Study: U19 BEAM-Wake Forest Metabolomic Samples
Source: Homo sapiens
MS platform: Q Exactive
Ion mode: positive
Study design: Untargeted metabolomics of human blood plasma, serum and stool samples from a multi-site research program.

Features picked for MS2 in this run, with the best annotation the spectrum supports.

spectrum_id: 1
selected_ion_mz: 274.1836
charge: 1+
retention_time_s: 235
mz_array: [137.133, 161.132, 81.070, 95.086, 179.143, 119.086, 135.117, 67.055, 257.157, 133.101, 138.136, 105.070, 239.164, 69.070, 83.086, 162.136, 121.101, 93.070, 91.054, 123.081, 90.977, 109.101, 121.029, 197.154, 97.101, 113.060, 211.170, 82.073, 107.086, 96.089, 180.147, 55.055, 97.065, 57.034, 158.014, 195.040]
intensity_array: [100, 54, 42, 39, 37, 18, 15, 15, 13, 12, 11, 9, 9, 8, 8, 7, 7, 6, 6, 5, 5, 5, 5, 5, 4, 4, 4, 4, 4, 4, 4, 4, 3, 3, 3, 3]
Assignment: The ion is C14H28NO2S+. (p = 0.96)

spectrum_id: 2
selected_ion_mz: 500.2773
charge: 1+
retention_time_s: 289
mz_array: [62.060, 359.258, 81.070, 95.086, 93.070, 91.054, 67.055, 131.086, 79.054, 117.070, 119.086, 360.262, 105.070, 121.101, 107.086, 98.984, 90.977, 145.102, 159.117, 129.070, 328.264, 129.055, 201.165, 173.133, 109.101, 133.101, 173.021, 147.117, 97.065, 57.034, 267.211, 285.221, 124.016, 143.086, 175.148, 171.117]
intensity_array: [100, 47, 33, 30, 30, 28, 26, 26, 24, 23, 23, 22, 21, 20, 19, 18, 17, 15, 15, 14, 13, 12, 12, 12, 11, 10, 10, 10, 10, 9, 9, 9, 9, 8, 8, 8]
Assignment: Level 3: LPE 20:5 | C25H42NO7P | [M+H]+. Double-bond position and branching are not determined.

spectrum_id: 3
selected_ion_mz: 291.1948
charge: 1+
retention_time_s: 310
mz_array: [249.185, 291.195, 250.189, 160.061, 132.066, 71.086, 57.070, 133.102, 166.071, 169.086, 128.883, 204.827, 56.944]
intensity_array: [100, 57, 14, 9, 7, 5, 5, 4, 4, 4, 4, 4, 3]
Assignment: The ion is C18H27O3+. (p = 0.98)

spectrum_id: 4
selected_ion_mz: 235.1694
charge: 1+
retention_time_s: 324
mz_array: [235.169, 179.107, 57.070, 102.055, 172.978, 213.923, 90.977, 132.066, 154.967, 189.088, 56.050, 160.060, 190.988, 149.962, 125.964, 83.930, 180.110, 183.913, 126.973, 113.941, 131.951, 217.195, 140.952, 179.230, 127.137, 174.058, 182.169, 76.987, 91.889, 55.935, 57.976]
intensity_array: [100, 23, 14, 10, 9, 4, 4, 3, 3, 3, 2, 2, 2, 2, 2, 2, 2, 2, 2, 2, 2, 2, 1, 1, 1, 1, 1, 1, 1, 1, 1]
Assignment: The ion is C15H23O2+. (p = 0.99).
Ranked candidates for C15H22O2 [M+H]+: 3,5-Ditert-butyl-4-hydroxybenzaldehyde, CC(C)(C)c1cc(C=O)cc(C(C)(C)C)c1O, p=28%; 3,5-Di-tert-butylsalicylaldehyde, CC(C)(C)c1cc(C=O)c(O)c(C(C)(C)C)c1, p=18%; none of these, p=54%

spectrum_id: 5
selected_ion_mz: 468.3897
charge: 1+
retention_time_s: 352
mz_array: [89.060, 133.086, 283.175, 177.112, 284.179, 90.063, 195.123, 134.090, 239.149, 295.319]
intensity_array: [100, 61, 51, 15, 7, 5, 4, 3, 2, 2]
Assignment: Likely formula C24H50O7 ([M+NH4]+, ion C24H54NO7+). (p = 0.90).
Ranked candidates for C24H50O7 [M+NH4]+: Hexaethylene glycol monododecyl ether, CCCCCCCCCCCCOCCOCCOCCOCCOCCOCCO, p=15%; CCCCCCCCCCC(C)OCCOCCOCCOCCOCCOCCO (in silico), p=5%; CCCCCCCC(CCCC)OCCOCCOCCOCCOCCOCCO, p=4%; none of these, p=76%

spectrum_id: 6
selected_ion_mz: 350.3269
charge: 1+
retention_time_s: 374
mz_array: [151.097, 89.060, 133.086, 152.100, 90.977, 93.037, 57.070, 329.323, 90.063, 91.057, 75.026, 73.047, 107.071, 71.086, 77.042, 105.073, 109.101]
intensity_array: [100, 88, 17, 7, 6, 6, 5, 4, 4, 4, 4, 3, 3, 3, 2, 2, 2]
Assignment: Likely formula C19H40O4 ([M+NH4]+, ion C19H44NO4+). (p = 0.94).
Ranked candidates for C19H40O4 [M+NH4]+: 2-[2-(2-tridecoxyethoxy)ethoxy]ethanol, CCCCCCCCCCCCCOCCOCCOCCO, p=50%; 2-[2-(2-tridecan-2-yloxyethoxy)ethoxy]ethanol, CCCCCCCCCCCC(C)OCCOCCOCCO, p=9%; none of these, p=41%

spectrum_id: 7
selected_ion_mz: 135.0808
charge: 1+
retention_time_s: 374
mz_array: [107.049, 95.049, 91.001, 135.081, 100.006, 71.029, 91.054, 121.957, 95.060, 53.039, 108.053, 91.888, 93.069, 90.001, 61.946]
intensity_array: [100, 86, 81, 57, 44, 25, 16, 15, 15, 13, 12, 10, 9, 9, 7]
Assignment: The ion is C9H11O+. (p = 0.97)

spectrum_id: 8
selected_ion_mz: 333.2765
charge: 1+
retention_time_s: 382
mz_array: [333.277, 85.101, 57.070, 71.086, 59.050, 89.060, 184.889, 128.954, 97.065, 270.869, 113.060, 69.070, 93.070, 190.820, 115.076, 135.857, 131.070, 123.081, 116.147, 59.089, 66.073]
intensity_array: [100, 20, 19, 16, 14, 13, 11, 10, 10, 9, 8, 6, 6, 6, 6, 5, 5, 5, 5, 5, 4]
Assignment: The ion is C20H38NaO2+. This ion alone may not settle the call. (p = 0.94)
